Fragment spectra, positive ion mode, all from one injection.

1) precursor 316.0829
# above 50% of base peak
280.0621 [C16H10NO4+ (loss of 2 H2O)]
# 15-50%
281.0656
# below 15%
149.0592, 179.0348 [C9H7O4+], 224.0712 [C14H10NO2+ (loss of C2H4O4)], 238.0480 [C11H10O6+•], 252.0658 [C15H10NO3+ (loss of CH2O2 + H2O)], 253.0699, 254.0827 [C15H12NO3+ (loss of CH2O3)]
C16H14NO6+; most likely C16H13NO6 as [M+H]+. No structure assigned. Estimated probability 0.98. Retention time: 3.0 min.

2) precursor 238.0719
# above 50% of base peak
134.0603 [C8H8NO+]
# 15-50%
107.0501 [C7H7O+], 121.0293 [C7H5O2+]
# below 15%
106.0662 [C7H8N+], 116.0496 [C8H6N+], 123.0801 [C8H11O+], 135.0450 [C8H7O2+], 135.0653, 144.0569, 152.0737
C11H12NO5+; most likely C11H11NO5 as [M+H]+. No structure assigned. Class: Organooxygen compounds. Estimated probability 0.97. Retention time: 1.3 min.
Ranked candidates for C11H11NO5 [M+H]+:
O=C(O)CC(=O)NCC(=O)c1ccc(O)cc1 (in silico): 0.17
other: 0.83

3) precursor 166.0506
# above 50% of base peak
121.0288 [C7H5O2+ (loss of CH3NO)]
# below 15%
84.9603, 93.0348 [C6H5O+ (loss of C2H3NO2)], 111.0501, 122.0338, 123.0818
The ion is C8H8NO3+. Estimated probability 1.00. Retention time: 2.3 min.

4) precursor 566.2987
# above 50% of base peak
136.0760 [C8H10NO+], 159.0919 [C10H11N2+], 287.1401 [C16H19N2O3+]
# 15-50%
144.0830, 160.0952, 235.1440, 288.1499 [C19H18N3+], 304.1671 [C16H22N3O3+]
# below 15%
170.0638, 263.1349 [C9H19N4O5+]
C30H40N5O6+; most likely C30H39N5O6 as [M+H]+. No structure assigned. Class: Polypeptides. Estimated probability 0.96. Retention time: 3.3 min.
Ranked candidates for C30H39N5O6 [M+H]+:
CC(C)C(N)C(=O)NC(Cc1ccc(O)cc1)C(=O)NC(Cc1c[nH]c2ccccc12)C(=O)NC(C(=O)O)C(C)C (in silico): 0.19
other: 0.81

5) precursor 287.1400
# above 50% of base peak
186.0562 [C11H8NO2+], 204.0661 [C11H10NO3+ (loss of C5H9N)], 215.0460 [C11H7N2O3+ (loss of C5H12)], 230.0693 [C12H10N2O3+•], 287.1397 [C16H19N2O3+ precursor]
# 15-50%
229.0613 [C12H9N2O3+ (loss of C4H10)], 270.1145 [C16H16NO3+ (loss of NH3)]
# below 15%
187.0580, 214.0512 [C12H8NO3+ (loss of C4H11N)], 231.0740
C16H19N2O3+; most likely C16H18N2O3 as [M+H]+. No structure assigned. Estimated probability 0.90. Retention time: 3.2 min.
Ranked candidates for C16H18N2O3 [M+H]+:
Quinolactacin C, CCC(C)C1(O)NC(=O)c2c1n(C)c1ccccc1c2=O: 0.09
Quinolactacin D1/D2, CC(C)CC1(O)NC(=O)c2c1n(C)c1ccccc1c2=O: 0.05
other: 0.86

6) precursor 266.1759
# above 50% of base peak
191.1439 [C13H19O+ (loss of C2H5NO2)]
# 15-50%
119.0857 [C9H11+], 159.1174 [C12H15+], 203.1451 [C14H19O+ (loss of CH5NO2)]
# below 15%
133.1023 [C10H13+], 145.1021 [C11H13+], 161.1351, 175.1467, 185.1349, 231.1394 [C15H19O2+ (loss of H2O + NH3)]
The ion is C15H24NO3+. Estimated probability 1.00. Retention time: 3.0 min.

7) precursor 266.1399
# above 50% of base peak
107.0497 [C7H7O+], 220.1353 [C13H18NO2+ (loss of CH2O2)]
# 15-50%
119.0512, 121.0303, 121.0648 [C8H9O+], 133.0539 [C8H7NO+•], 134.0602 [C8H8NO+], 146.0614 [C9H8NO+], 202.1234 [C13H16NO+ (loss of CH2O2 + H2O)]
# below 15%
151.0622
The ion is C14H20NO4+. Class: Organooxygen compounds. Estimated probability 1.00. Retention time: 2.3 min.

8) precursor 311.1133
# above 50% of base peak
175.0399 [C10H7O3+], 247.0972 [C14H15O4+ (loss of CH2O2 + H2O)]
# 15-50%
205.0504 [C11H9O4+], 215.0711 [C13H11O3+ (loss of C2H8O4)], 275.0925 [C15H15O5+ (loss of 2 H2O)]
# below 15%
176.0443, 216.0776, 229.0866 [C14H13O3+ (loss of CH6O4)], 248.1008, 276.0962
C15H19O7+; most likely C15H18O7 as [M+H]+. No structure assigned. Estimated probability 0.99. Retention time: 3.4 min.

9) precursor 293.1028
# above 50% of base peak
175.0396 [C10H7O3+], 247.0968 [C14H15O4+ (loss of CH2O2)]
# 15-50%
205.0501 [C11H9O4+ (loss of C4H8O2)], 215.0725 [C13H11O3+ (loss of C2H6O3)]
# below 15%
119.0502 [C8H7O+], 147.0441 [C9H7O2+], 176.0432, 216.0786, 248.1033, 275.0920 [C15H15O5+ (loss of H2O)]
C15H17O6+; most likely C15H16O6 as [M+H]+. No structure assigned. Estimated probability 0.96. Retention time: 3.4 min.

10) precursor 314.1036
# above 50% of base peak
278.0823 [C17H12NO3+ (loss of 2 H2O)], 279.0892 [C17H13NO3+•]
# 15-50%
224.0715 [C14H10NO2+ (loss of C3H6O3)], 262.0874, 280.0938, 296.0930 [C17H14NO4+ (loss of H2O)]
# below 15%
160.0527, 196.0749, 294.0764, 297.0948
C17H16NO5+; most likely C17H15NO5 as [M+H]+. No structure assigned. Estimated probability 0.91. Retention time: 2.8 min.

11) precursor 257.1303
# above 50% of base peak
214.0752 [C12H10N2O2+•]
# 15-50%
215.0788, 257.1277 [C15H17N2O2+ precursor]
# below 15%
79.0569, 105.0720, 123.0816 [C8H11O+], 137.0965 [C9H13O+], 139.0755 [C8H11O2+], 159.0695, 199.0503 [C11H7N2O2+ (loss of C4H10)]
The ion is C15H17N2O2+. Estimated probability 1.00. Retention time: 2.9 min.

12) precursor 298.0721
# above 50% of base peak
280.0618 [C16H10NO4+ (loss of H2O)]
# 15-50%
252.0667 [C15H10NO3+ (loss of CH2O2)], 281.0621
# below 15%
123.0802, 182.0623 [C12H8NO+], 196.0790, 206.0629, 210.0560 [C13H8NO2+ (loss of C3H4O3)], 224.0714 [C14H10NO2+ (loss of C2H2O3)], 238.0542
C16H12NO5+; most likely C16H11NO5 as [M+H]+. No structure assigned. Estimated probability 0.93. Retention time: 3.0 min.
Ranked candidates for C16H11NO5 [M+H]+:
O=C(O)C=Cc1coc(C=C2Oc3ccccc3NC2=O)c1: 0.06
O=C(O)C=Cc1ccc(C=C2Oc3ccccc3NC2=O)o1: 0.05
other: 0.89

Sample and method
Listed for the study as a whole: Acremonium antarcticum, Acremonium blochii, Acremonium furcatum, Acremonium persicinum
MS platform: impact HD
Preparation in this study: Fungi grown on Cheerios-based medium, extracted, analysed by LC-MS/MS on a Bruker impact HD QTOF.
Medium: Cheerios-based medium
Method: LC-MS/MS, Bruker impact HD
Dataset: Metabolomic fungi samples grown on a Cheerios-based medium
